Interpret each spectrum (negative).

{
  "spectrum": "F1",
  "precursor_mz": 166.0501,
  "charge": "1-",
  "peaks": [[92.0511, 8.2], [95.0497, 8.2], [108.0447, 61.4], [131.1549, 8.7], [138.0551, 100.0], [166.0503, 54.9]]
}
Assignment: Likely formula C8H9NO3 ([M-H]-, ion C8H8NO3-). Estimated probability 0.98. Eluted at 129 s. Energy setting: 30.
Ranked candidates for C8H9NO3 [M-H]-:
44% Pyridoxal, Cc1ncc(CO)c(C=O)c1O
12% Isopyridoxal, Cc1ncc(C=O)c(CO)c1O
44% none of these
Fragment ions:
92.0511: C6H6N-
95.0497: C6H7O-
108.0447: C6H6NO-
138.0551: C7H8NO2-
166.0503: C8H8NO3- precursor

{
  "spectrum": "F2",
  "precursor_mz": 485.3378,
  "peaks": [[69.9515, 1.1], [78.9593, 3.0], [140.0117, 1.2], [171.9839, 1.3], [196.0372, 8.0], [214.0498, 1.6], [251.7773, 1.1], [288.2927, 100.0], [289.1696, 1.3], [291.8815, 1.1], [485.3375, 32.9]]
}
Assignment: No annotation. Eluted at 90 s. Energy setting: 30.

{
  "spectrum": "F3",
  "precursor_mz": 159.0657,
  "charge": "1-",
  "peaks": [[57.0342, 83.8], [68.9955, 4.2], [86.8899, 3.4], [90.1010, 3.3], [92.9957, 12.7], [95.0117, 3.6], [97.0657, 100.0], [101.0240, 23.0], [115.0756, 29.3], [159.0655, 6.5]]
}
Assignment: Ion formula C7H11O4-; adduct and structure open. Estimated probability 1.00. Eluted at 101 s. Energy setting: 30.
Fragment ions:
57.0342: C3H5O-
97.0657: C6H9O-
101.0240: C4H5O3-
115.0756: C6H11O2-
159.0655: C7H11O4- precursor

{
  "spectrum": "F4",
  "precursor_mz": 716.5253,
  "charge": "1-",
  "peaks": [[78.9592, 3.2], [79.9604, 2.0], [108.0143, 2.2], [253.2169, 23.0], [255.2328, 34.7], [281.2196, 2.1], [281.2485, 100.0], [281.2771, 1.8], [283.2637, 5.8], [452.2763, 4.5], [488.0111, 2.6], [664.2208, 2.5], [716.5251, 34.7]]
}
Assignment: Ion formula C39H75NO8P-; adduct and structure open. Estimated probability 1.00. Eluted at 102 s. Energy setting: 30.
Fragment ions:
253.2169: C16H29O2-
255.2328: C16H31O2-
281.2485: C18H33O2-
283.2637: C18H35O2-
452.2763: C21H43NO7P-
716.5251: C39H75NO8P- precursor

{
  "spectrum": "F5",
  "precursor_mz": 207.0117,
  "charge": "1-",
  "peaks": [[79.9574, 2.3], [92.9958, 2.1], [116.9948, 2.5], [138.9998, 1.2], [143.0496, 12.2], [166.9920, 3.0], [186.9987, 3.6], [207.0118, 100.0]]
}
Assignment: Likely formula C10H8O3S ([M-H]-, ion C10H7O3S-). Estimated probability 0.99. Eluted at 89 s. Energy setting: 30.
Ranked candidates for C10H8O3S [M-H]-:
48% 2-Naphthalenesulfonic acid, O=S(=O)(O)c1ccc2ccccc2c1
33% 1-naphthalenesulfonate, O=S(=O)(O)c1cccc2ccccc12
19% none of these
Fragment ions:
143.0496: C10H7O-
207.0118: C10H7O3S- precursor

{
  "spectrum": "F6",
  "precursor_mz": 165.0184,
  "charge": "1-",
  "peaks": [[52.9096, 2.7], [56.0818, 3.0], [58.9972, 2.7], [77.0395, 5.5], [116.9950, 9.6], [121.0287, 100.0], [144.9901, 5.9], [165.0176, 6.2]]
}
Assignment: Likely formula C8H6O4 ([M-H]-, ion C8H5O4-). Estimated probability 0.91. Eluted at 119 s. Energy setting: 30.
Ranked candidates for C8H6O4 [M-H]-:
27% Terephthalic acid, O=C(O)c1ccc(C(=O)O)cc1
73% none of these
Fragment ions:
77.0395: C6H5-
121.0287: C7H5O2-
165.0176: C8H5O4- precursor

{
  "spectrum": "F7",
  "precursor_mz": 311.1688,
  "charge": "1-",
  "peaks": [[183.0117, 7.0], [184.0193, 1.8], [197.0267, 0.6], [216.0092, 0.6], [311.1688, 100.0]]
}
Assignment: Likely formula C17H28O3S ([M-H]-, ion C17H27O3S-). Likely class: Benzene and substituted derivatives. Estimated probability 0.99. Eluted at 79 s. Energy setting: 30.
Ranked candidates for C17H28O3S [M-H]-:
13% 4-undecan-3-ylbenzenesulfonic acid, CCCCCCCCC(CC)c1ccc(S(=O)(=O)O)cc1
11% 4-undecan-6-ylbenzenesulfonic acid, CCCCCC(CCCCC)c1ccc(S(=O)(=O)O)cc1
7% C11-LAS, CCCCCCC(CCCC)c1ccc(S(=O)(=O)O)cc1
7% 4-undecan-2-ylbenzenesulfonic acid, CCCCCCCCCC(C)c1ccc(S(=O)(=O)O)cc1
62% none of these
Fragment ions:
183.0117: C8H7O3S-
197.0267: C9H9O3S-
311.1688: C17H27O3S- precursor

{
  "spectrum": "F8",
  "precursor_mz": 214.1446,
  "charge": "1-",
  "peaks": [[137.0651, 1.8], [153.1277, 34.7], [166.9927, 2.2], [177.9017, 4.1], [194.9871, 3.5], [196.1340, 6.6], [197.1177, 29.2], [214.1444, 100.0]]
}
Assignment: Likely formula C11H21NO3 ([M-H]-, ion C11H20NO3-). Likely class: Fatty Acyls. Estimated probability 1.00. Eluted at 84 s. Energy setting: 30.
Ranked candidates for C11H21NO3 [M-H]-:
15% 11-amino-11-oxoundecanoic acid, NC(=O)CCCCCCCCCC(=O)O (in silico)
85% none of these
Fragment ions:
153.1277: C10H17O-
196.1340: C11H18NO2-
197.1177: C11H17O3-
214.1444: C11H20NO3- precursor

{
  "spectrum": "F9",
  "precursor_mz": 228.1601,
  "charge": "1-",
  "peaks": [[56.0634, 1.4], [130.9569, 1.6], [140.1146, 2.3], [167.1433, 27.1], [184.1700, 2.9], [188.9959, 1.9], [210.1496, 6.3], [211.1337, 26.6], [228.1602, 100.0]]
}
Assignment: Likely formula C12H23NO3 ([M-H]-, ion C12H22NO3-). Likely class: Fatty Acyls. Estimated probability 0.99. Eluted at 82 s. Energy setting: 30.
Ranked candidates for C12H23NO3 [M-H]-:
12% 12-amino-12-oxododecanoic acid, NC(=O)CCCCCCCCCCC(=O)O (in silico)
88% none of these
Fragment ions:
167.1433: C11H19O-
184.1700: C11H22NO-
210.1496: C12H20NO2-
211.1337: C12H19O3-
228.1602: C12H22NO3- precursor

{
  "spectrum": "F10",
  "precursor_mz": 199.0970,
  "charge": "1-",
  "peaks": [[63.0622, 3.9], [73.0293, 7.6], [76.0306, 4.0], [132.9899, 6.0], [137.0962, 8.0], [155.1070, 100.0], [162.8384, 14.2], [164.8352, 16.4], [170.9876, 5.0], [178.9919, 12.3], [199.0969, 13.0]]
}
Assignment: Ion formula C10H15O4-; adduct and structure open. Estimated probability 1.00. Eluted at 81 s. Energy setting: 30.
Fragment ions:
73.0293: C3H5O2-
137.0962: C9H13O-
155.1070: C9H15O2-
199.0969: C10H15O4- precursor

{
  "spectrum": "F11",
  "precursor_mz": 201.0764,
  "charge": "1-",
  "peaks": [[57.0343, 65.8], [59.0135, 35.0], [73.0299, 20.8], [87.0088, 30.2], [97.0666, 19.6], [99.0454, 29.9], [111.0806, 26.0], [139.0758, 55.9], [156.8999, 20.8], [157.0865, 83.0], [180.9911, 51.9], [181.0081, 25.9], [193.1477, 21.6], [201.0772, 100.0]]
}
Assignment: Ion formula C9H13O5-; adduct and structure open. Estimated probability 1.00. Eluted at 92 s. Energy setting: 30.
Fragment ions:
57.0343: C3H5O-
59.0135: C2H3O2-
73.0299: C3H5O2-
87.0088: C3H3O3-
97.0666: C6H9O-
99.0454: C5H7O2-
111.0806: C7H11O-
139.0758: C8H11O2-
157.0865: C8H13O3-
201.0772: C9H13O5- precursor

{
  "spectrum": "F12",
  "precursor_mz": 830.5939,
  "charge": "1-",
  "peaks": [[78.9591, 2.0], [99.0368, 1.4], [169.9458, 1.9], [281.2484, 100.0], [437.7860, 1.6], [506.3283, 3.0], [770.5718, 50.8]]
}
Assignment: Fragments are those of a phosphatidylcholine. Mass fits PC 18:1_18:1, C44H84NO8P, as [M+HCOO]-. Eluted at 104 s. Energy setting: 30.
Fragment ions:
281.2484: C18H33O2-
770.5718: C43H81NO8P-

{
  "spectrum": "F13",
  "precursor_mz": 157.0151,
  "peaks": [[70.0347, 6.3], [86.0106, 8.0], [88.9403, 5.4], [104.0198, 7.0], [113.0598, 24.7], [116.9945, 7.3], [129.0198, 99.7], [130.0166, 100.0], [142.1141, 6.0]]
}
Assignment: Unassigned. Eluted at 136 s. Energy setting: 30.

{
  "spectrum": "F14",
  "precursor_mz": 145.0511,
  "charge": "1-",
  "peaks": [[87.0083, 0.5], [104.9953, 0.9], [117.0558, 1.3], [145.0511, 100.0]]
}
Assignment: Ion formula C6H9O4-; adduct and structure open. Estimated probability 0.94. Eluted at 79 s. Energy setting: 30.
Fragment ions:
87.0083: C3H3O3-
117.0558: C5H9O3-
145.0511: C6H9O4- precursor

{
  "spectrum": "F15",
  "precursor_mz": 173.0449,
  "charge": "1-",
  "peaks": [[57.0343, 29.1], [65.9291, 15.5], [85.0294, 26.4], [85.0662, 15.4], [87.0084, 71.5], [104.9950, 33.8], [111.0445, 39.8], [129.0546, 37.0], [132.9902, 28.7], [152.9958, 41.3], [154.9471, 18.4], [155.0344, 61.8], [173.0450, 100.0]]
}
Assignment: Ion formula C7H9O5-; adduct and structure open. Estimated probability 0.92. Eluted at 143 s. Energy setting: 30.
Fragment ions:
57.0343: C3H5O-
85.0294: C4H5O2-
85.0662: C5H9O-
87.0084: C3H3O3-
111.0445: C6H7O2-
129.0546: C6H9O3-
155.0344: C7H7O4-
173.0450: C7H9O5- precursor

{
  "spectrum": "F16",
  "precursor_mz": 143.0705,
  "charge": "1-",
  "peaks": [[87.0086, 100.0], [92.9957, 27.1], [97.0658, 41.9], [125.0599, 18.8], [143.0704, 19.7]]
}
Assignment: Ion formula C7H11O3-; adduct and structure open. Estimated probability 1.00. Eluted at 94 s. Energy setting: 30.
Fragment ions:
87.0086: C3H3O3-
97.0658: C6H9O-
125.0599: C7H9O2-
143.0704: C7H11O3- precursor

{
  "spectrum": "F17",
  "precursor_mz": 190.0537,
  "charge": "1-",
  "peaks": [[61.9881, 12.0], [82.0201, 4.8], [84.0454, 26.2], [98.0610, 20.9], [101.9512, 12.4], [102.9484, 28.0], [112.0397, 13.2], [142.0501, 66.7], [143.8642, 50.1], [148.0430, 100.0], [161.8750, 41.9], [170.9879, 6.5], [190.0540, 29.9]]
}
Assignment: Ion formula C7H12NO3S-; adduct and structure open. Likely class: Carboxylic acids and derivatives. Estimated probability 1.00. Eluted at 128 s. Energy setting: 30.
Fragment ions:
84.0454: C4H6NO-
98.0610: C5H8NO-
112.0397: C5H6NO2-
142.0501: C6H8NO3-
148.0430: C5H10NO2S-
190.0540: C7H12NO3S- precursor

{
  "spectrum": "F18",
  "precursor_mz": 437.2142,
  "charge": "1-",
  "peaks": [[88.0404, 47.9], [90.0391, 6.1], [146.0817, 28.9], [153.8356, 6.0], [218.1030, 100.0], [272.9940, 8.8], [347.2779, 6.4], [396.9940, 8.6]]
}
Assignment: Ion formula C18H33N2O10-; adduct and structure open. Estimated probability 1.00. Eluted at 128 s. Energy setting: 30.
Fragment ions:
88.0404: C3H6NO2-
146.0817: C6H12NO3-
218.1030: C9H16NO5-

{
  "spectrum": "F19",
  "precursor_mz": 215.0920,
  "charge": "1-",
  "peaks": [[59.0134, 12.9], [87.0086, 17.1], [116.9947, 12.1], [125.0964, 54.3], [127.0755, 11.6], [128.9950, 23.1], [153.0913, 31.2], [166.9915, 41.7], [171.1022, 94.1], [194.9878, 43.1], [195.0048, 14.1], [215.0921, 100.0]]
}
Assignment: Ion formula C10H15O5-; adduct and structure open. Estimated probability 0.98. Eluted at 86 s. Energy setting: 30.
Fragment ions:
59.0134: C2H3O2-
87.0086: C3H3O3-
125.0964: C8H13O-
127.0755: C7H11O2-
153.0913: C9H13O2-
171.1022: C9H15O3-
215.0921: C10H15O5- precursor

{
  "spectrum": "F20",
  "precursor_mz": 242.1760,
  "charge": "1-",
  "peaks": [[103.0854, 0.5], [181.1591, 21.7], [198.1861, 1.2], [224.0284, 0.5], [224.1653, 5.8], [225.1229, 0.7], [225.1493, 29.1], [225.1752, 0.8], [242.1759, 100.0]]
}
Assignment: Likely formula C13H25NO3 ([M-H]-, ion C13H24NO3-). Estimated probability 1.00. Eluted at 84 s. Energy setting: 30.
Ranked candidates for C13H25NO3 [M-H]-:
17% 13-amino-13-oxotridecanoic acid, NC(=O)CCCCCCCCCCCC(=O)O (in silico)
83% none of these
Fragment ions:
181.1591: C12H21O-
198.1861: C12H24NO-
224.1653: C13H22NO2-
225.1493: C13H21O3-
242.1759: C13H24NO3- precursor

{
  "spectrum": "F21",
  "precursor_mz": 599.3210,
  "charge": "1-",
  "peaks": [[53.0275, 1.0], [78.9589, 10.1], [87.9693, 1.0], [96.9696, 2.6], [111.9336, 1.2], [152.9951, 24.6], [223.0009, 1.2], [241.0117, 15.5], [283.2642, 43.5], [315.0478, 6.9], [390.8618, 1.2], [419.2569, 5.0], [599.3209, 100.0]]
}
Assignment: Level 3: LPI 18:0 | C27H53O12P | [M-H]-. Eluted at 90 s. Energy setting: 30.
Fragment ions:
78.9589: O3P-
96.9696: H2O4P-
152.9951: C3H6O5P-
283.2642: C18H35O2-
419.2569: C21H40O6P-
599.3209: C27H52O12P- precursor

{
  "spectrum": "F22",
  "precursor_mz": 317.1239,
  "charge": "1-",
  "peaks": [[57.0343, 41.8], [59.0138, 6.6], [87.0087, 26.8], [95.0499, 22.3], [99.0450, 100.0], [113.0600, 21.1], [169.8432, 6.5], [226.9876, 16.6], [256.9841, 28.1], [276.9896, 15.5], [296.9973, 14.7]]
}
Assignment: Ion formula C14H21O8-; adduct and structure open. Estimated probability 0.92. Eluted at 81 s. Energy setting: 30.
Fragment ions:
57.0343: C3H5O-
59.0138: C2H3O2-
87.0087: C3H3O3-
95.0499: C6H7O-
99.0450: C5H7O2-
113.0600: C6H9O2-

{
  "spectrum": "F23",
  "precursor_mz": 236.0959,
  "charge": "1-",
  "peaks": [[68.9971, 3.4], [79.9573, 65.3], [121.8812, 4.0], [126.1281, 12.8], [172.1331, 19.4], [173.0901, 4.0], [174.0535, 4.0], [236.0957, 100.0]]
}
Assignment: Likely formula C9H19NO4S ([M-H]-, ion C9H18NO4S-). Estimated probability 0.98. Eluted at 84 s. Energy setting: 30.
Ranked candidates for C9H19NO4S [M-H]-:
11% (dibutylamino)-oxomethanesulfonic acid, CCCCN(CCCC)C(=O)S(=O)(=O)O
89% none of these
Fragment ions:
68.9971: C3HO2-
126.1281: C8H16N-
172.1331: C9H18NO2-
236.0957: C9H18NO4S- precursor

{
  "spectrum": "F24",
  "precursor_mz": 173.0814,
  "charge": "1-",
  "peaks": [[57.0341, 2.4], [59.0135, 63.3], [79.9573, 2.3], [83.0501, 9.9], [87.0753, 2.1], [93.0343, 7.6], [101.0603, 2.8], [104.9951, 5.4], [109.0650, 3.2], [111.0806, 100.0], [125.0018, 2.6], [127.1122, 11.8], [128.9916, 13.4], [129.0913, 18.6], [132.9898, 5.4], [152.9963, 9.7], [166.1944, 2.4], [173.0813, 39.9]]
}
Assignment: Ion formula C8H13O4-; adduct and structure open. Estimated probability 1.00. Eluted at 85 s. Energy setting: 30.
Fragment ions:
59.0135: C2H3O2-
83.0501: C5H7O-
93.0343: C6H5O-
111.0806: C7H11O-
129.0913: C7H13O2-
173.0813: C8H13O4- precursor

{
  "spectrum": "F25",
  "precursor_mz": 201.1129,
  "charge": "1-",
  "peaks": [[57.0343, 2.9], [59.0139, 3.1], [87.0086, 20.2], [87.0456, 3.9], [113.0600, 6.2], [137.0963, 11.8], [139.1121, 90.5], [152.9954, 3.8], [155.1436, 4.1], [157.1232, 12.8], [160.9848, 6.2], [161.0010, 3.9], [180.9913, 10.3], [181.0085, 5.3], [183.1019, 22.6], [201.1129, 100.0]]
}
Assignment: Ion formula C10H17O4-; adduct and structure open. Estimated probability 0.99. Eluted at 81 s. Energy setting: 30.
Fragment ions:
87.0086: C3H3O3-
87.0456: C4H7O2-
113.0600: C6H9O2-
137.0963: C9H13O-
139.1121: C9H15O-
157.1232: C9H17O2-
183.1019: C10H15O3-
201.1129: C10H17O4- precursor

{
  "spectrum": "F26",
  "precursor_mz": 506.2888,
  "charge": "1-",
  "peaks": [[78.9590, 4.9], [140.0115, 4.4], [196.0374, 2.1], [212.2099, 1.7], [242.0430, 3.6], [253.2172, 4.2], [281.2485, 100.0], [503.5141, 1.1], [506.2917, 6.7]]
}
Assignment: Likely formula C24H46NO8P ([M-H]-, ion C24H45NO8P-). Estimated probability 0.98. Eluted at 89 s. Energy setting: 30.
Ranked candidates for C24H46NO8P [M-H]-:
15% CCCCCCCCC=CCCCCCCCC(=O)OCC(COP(=O)(O)OCCN)OC=O (in silico)
8% CCCCCCCCC=CCCCCCCCC(=O)OC(COC=O)COP(=O)(O)OCCN (in silico)
77% none of these
Fragment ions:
78.9590: O3P-
140.0115: C2H7NO4P-
253.2172: C16H29O2-
281.2485: C18H33O2-
506.2917: C24H45NO8P- precursor

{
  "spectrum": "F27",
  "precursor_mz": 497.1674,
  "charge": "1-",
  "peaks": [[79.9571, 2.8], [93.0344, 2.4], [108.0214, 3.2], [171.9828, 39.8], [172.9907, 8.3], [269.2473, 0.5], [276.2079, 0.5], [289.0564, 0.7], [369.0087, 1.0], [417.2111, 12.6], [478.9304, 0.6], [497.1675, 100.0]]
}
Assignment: Likely formula C24H34O7S2 ([M-H]-, ion C24H33O7S2-). Likely class: Benzene and substituted derivatives. Estimated probability 0.97. Eluted at 89 s. Energy setting: 30.
Ranked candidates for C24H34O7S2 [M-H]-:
22% 4-dodecyl-2-(4-sulfophenoxy)benzenesulfonic acid, CCCCCCCCCCCCc1ccc(S(=O)(=O)O)c(Oc2ccc(S(=O)(=O)O)cc2)c1
7% 2-dodecyl-4-(4-sulfophenoxy)benzenesulfonic acid, CCCCCCCCCCCCc1cc(Oc2ccc(S(=O)(=O)O)cc2)ccc1S(=O)(=O)O
7% 2-dodecyl-6-(4-sulfophenoxy)benzenesulfonic acid, CCCCCCCCCCCCc1cccc(Oc2ccc(S(=O)(=O)O)cc2)c1S(=O)(=O)O
5% 2-dodecyl-3-(2-sulfophenoxy)benzenesulfonic acid, CCCCCCCCCCCCc1c(Oc2ccccc2S(=O)(=O)O)cccc1S(=O)(=O)O
4% 5-dodecyl-2-(4-sulfophenoxy)benzenesulfonic acid, CCCCCCCCCCCCc1ccc(Oc2ccc(S(=O)(=O)O)cc2)c(S(=O)(=O)O)c1
55% none of these
Fragment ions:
93.0344: C6H5O-
172.9907: C6H5O4S-
417.2111: C24H33O4S-
497.1675: C24H33O7S2- precursor

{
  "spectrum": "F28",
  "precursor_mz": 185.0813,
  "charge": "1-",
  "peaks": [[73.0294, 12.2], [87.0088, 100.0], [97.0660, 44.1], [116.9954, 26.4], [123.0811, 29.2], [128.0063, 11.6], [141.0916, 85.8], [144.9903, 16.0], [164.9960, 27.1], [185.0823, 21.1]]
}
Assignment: Ion formula C9H13O4-; adduct and structure open. Estimated probability 1.00. Eluted at 83 s. Energy setting: 30.
Fragment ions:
73.0294: C3H5O2-
87.0088: C3H3O3-
97.0660: C6H9O-
123.0811: C8H11O-
141.0916: C8H13O2-
185.0823: C9H13O4- precursor

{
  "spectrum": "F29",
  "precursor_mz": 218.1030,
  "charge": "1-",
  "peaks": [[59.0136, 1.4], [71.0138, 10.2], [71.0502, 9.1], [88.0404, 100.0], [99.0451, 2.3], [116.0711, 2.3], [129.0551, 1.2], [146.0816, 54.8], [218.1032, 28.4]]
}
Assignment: [M-H]-, C9H17NO5, CC(C)(CO)C(O)C(=O)NCCC(=O)O, pantothenic acid [level 2]. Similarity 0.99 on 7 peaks. Eluted at 130 s. Energy setting: 30.
Fragment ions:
59.0136: C2H3O2- acetate or sugar cross-ring ion
71.0138: C3H3O2-
71.0502: C4H7O- (*C(C)(C)CO)
88.0404: C3H6NO2-
99.0451: C5H7O2-
116.0711: C5H10NO2-
129.0551: C6H9O3- (*C(=O)C(O)C(C)(C)CO)
146.0816: C6H12NO3- (*NC(=O)C(O)C(C)(C)CO)
218.1032: C9H16NO5- precursor

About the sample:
Instrument: Thermo Q Exactive HF hybrid Orbitrap
Study design: HEK293T cells transfected with GFP or SCCPDH-Myc were treated with DMSO or the CF corrector VX-445 to probe the off-target SCCPDH. Untargeted metabolomics tests whether SCCPDH overexpression alters amino acid metabolism and whether VX-445 gives opposite changes.
Sample: run type: pooled QC; material: HEK cells; chromatography: HILIC; XBridge BEH Amide (100 x 2.1mm,2.5um)
Data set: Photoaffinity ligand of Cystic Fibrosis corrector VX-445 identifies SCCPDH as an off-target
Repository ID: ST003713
